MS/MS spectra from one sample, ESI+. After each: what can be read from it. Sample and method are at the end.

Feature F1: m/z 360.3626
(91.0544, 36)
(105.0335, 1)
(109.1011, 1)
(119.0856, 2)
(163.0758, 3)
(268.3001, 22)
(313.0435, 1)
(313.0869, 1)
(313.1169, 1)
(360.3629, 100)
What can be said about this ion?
Cetalkonium, CCCCCCCCCCCCCCCC[N+](C)(C)Cc1ccccc1 or a close isomer (C25H46N, [M]+). Likely class: Benzene and substituted derivatives. Confidence 0.92. Retention time: 638 s.
Peak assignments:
- 91.0544 C7H7+
- 119.0856 C9H11+
- 268.3001 C18H38N+ (loss of C7H8)
- 360.3629 C25H46N+ (precursor)
Chance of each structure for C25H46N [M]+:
- Cetalkonium, CCCCCCCCCCCCCCCC[N+](C)(C)Cc1ccccc1 0.92
- none of these 0.08

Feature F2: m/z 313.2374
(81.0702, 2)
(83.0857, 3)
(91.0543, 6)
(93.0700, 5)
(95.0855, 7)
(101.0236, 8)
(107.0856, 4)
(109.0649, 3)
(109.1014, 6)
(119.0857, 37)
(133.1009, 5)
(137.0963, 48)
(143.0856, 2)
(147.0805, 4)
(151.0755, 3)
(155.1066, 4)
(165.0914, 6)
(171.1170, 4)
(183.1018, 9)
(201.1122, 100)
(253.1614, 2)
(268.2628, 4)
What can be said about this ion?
Likely formula C18H32O4 ([M+H]+, ion C18H33O4+). Confidence 0.96. Retention time: 634 s.
Peak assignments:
- 91.0543 C7H7+
- 93.0700 C7H9+
- 95.0855 C7H11+
- 101.0236 C4H5O3+
- 109.1014 C8H13+
- 119.0857 C9H11+
- 133.1009 C10H13+
- 137.0963 C9H13O+
- 165.0914 C10H13O2+
- 183.1018 C10H15O3+
- 201.1122 C10H17O4+

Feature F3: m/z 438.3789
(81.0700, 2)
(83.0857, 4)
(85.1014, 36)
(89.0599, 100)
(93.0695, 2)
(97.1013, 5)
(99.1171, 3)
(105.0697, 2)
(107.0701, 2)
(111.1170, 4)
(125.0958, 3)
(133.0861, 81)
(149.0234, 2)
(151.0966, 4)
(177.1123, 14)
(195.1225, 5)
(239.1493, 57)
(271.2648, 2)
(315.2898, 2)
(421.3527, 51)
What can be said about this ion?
Likely formula C23H48O6 ([M+NH4]+, ion C23H52NO6+). Likely class: Organooxygen compounds. Confidence 0.98. Retention time: 642 s.
Peak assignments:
- 83.0857 C6H11+
- 85.1014 C6H13+
- 97.1013 C7H13+
- 195.1225 C8H19O5+
- 239.1493 C10H23O6+
- 421.3527 C23H49O6+ (loss of NH3)
Chance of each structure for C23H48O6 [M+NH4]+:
- 2-[2-[2-[2-(2-tridecoxyethoxy)ethoxy]ethoxy]ethoxy]ethanol, CCCCCCCCCCCCCOCCOCCOCCOCCOCCO 0.30
- none of these 0.70

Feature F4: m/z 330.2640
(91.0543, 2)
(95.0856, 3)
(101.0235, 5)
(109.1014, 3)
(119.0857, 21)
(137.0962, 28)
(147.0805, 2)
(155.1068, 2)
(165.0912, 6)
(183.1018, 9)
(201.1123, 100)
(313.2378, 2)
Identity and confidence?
The ion is C18H36NO4+. Confidence 1.00. Retention time: 634 s.
Peak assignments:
- 101.0235 C4H5O3+
- 119.0857 C9H11+
- 137.0962 C9H13O+
- 165.0912 C10H13O2+
- 201.1123 C10H17O4+

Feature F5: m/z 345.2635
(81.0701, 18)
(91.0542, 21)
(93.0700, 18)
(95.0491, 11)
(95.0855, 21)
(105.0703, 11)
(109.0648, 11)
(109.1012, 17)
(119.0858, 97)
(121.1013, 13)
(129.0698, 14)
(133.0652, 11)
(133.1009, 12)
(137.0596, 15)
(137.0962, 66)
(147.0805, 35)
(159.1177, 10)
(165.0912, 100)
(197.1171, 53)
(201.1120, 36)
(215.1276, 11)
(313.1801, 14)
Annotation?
Likely formula C19H36O5 ([M+H]+, ion C19H37O5+). Confidence 0.96. Retention time: 626 s.
Peak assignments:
- 81.0701 C6H9+
- 91.0542 C7H7+
- 93.0700 C7H9+
- 95.0491 C6H7O+
- 95.0855 C7H11+
- 105.0703 C8H9+
- 109.0648 C7H9O+
- 109.1012 C8H13+
- 119.0858 C9H11+
- 121.1013 C9H13+
- 129.0698 C10H9+
- 133.0652 C9H9O+
- 133.1009 C10H13+
- 137.0596 C8H9O2+
- 137.0962 C9H13O+
- 147.0805 C10H11O+
- 159.1177 C12H15+
- 165.0912 C10H13O2+
- 201.1120 C10H17O4+
- 215.1276 C11H19O4+

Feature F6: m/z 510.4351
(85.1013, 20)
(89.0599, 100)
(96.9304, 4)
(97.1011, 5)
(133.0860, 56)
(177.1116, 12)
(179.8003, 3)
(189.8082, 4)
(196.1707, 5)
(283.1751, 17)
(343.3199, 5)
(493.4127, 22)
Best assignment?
Likely formula C27H56O7 ([M+NH4]+, ion C27H60NO7+). Likely class: Organooxygen compounds. Confidence 0.97. Retention time: 684 s.
Peak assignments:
- 85.1013 C6H13+
- 97.1011 C7H13+
- 196.1707 C12H22NO+
- 283.1751 C12H27O7+
Chance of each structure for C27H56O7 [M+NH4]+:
- CCCCCCCCCCCCCCCOCCOCCOCCOCCOCCOCCO 0.50
- none of these 0.50

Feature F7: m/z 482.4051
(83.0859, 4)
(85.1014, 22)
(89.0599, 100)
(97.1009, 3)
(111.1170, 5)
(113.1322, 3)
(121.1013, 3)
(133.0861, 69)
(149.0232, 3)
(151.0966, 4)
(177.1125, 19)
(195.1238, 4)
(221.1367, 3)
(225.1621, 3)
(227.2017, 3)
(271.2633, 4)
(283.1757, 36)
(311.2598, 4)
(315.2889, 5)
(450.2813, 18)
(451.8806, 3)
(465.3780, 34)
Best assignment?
Likely formula C25H52O7 ([M+NH4]+, ion C25H56NO7+). Likely class: Organooxygen compounds. Confidence 0.97. Retention time: 643 s.
Peak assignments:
- 83.0859 C6H11+
- 85.1014 C6H13+
- 111.1170 C8H15+
- 151.0966 C6H15O4+
- 195.1238 C8H19O5+
- 283.1757 C12H27O7+
- 465.3780 C25H53O7+ (loss of NH3)
Chance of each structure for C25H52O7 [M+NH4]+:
- CCCCCCCCCCCCCOCCOCCOCCOCCOCCOCCO 0.30
- CC(C)CCCCCCCCCCOCCOCCOCCOCCOCCOCCO 0.09
- none of these 0.61

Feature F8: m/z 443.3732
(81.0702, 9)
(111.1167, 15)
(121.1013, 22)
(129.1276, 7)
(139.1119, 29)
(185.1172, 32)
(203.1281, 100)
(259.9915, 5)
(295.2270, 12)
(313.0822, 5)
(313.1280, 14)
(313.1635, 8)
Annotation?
Likely formula C26H50O5 ([M+H]+, ion C26H51O5+). Likely class: Fatty Acyls. Confidence 0.94. Retention time: 683 s.
Peak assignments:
- 81.0702 C6H9+
- 111.1167 C8H15+
- 121.1013 C9H13+
- 129.1276 C8H17O+
- 139.1119 C9H15O+
- 185.1172 C10H17O3+
- 203.1281 C10H19O4+

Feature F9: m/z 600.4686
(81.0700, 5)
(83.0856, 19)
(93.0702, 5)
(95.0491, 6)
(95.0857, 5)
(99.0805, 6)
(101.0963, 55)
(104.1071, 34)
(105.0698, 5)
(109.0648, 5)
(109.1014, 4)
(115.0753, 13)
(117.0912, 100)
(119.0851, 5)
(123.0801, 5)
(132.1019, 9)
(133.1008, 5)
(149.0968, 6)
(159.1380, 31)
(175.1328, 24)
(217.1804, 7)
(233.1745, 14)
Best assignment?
The ion is C30H66NO10+. Likely class: Organooxygen compounds. Confidence 0.95. Retention time: 618 s.
Peak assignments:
- 81.0700 C6H9+
- 83.0856 C6H11+
- 93.0702 C7H9+
- 95.0491 C6H7O+
- 95.0857 C7H11+
- 99.0805 C6H11O+
- 101.0963 C6H13O+
- 105.0698 C8H9+
- 109.0648 C7H9O+
- 109.1014 C8H13+
- 115.0753 C6H11O2+
- 117.0912 C6H13O2+
- 119.0851 C9H11+
- 123.0801 C8H11O+
- 133.1008 C10H13+
- 149.0968 C10H13O+
- 159.1380 C9H19O2+
- 175.1328 C9H19O3+
- 217.1804 C12H25O3+
- 233.1745 C12H25O4+

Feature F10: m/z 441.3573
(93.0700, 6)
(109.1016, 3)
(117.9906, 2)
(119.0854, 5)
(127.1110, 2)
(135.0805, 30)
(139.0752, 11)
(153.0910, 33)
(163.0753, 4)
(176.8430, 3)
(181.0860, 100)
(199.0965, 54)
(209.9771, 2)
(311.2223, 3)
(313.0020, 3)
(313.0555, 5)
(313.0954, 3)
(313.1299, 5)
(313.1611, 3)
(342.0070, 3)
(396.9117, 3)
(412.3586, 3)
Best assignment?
Likely formula C26H48O5 ([M+H]+, ion C26H49O5+). Confidence 0.87. Retention time: 692 s.
Peak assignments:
- 93.0700 C7H9+
- 119.0854 C9H11+
- 135.0805 C9H11O+
- 139.0752 C8H11O2+
- 153.0910 C9H13O2+
- 181.0860 C10H13O3+
- 199.0965 C10H15O4+

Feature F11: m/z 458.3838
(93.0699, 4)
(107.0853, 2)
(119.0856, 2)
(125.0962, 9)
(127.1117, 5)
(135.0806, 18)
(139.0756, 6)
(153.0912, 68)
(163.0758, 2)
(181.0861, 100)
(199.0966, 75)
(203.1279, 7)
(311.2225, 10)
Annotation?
The ion is C26H52NO5+. Likely class: Fatty Acyls. Confidence 0.98. Retention time: 693 s.
Peak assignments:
- 125.0962 C8H13O+
- 127.1117 C8H15O+
- 135.0806 C9H11O+
- 139.0756 C8H11O2+
- 153.0912 C9H13O2+
- 181.0861 C10H13O3+
- 199.0966 C10H15O4+
- 203.1279 C10H19O4+

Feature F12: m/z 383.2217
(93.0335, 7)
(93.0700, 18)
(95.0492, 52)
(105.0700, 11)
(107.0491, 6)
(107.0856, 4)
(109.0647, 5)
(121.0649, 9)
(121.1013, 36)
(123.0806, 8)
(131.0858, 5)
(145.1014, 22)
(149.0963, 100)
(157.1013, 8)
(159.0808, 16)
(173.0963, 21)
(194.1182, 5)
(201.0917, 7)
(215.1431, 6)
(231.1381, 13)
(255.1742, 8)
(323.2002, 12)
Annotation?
The ion is C24H31O4+. Confidence 0.94. Retention time: 644 s.
Peak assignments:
- 93.0335 C6H5O+
- 93.0700 C7H9+
- 95.0492 C6H7O+
- 105.0700 C8H9+
- 107.0491 C7H7O+
- 107.0856 C8H11+
- 109.0647 C7H9O+
- 121.0649 C8H9O+
- 121.1013 C9H13+
- 123.0806 C8H11O+
- 131.0858 C10H11+
- 145.1014 C11H13+
- 149.0963 C10H13O+
- 157.1013 C12H13+
- 159.0808 C11H11O+
- 173.0963 C12H13O+
- 201.0917 C13H13O2+
- 215.1431 C15H19O+
- 231.1381 C15H19O2+
- 255.1742 C18H23O+
- 323.2002 C22H27O2+ (loss of C2H4O2)

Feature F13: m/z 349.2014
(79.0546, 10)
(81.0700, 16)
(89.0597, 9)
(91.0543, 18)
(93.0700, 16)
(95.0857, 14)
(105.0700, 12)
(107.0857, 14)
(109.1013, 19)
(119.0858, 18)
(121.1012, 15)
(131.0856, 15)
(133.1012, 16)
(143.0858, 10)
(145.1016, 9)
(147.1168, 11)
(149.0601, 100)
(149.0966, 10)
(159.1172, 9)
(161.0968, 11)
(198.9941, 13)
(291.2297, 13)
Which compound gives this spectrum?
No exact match. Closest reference: 3-HYDROXY-4-(SUCCIN-2-YL)-CARYOLANE delta-LACTONE, CC12CCC3C(CC3(C)C)C3(C1)OC(=O)CC(C(=O)O)C3CC2 ([M+H]+ 321.2060), shifted by +27.9949 (+CO). Ion C20H29O5+, neutral C20H28O5. The scaffold is a hypothesis. Retention time: 619 s.
Peak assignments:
- 79.0546 C6H7+
- 81.0700 C6H9+
- 91.0543 C7H7+
- 93.0700 C7H9+
- 95.0857 C7H11+
- 105.0700 C8H9+
- 107.0857 C8H11+
- 109.1013 C8H13+
- 119.0858 C9H11+
- 121.1012 C9H13+
- 131.0856 C10H11+
- 133.1012 C10H13+
- 143.0858 C11H11+
- 145.1016 C11H13+
- 147.1168 C11H15+
- 149.0601 C9H9O2+
- 149.0966 C10H13O+
- 159.1172 C12H15+
- 161.0968 C11H13O+

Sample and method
Source given for the study: Ocean Environmental Samples
Acquired on: Q Exactive
Sample metadata: method: Q Exactive
Title: 220420 EcoHABMBARI0421 EnvMetabOrbi
MassIVE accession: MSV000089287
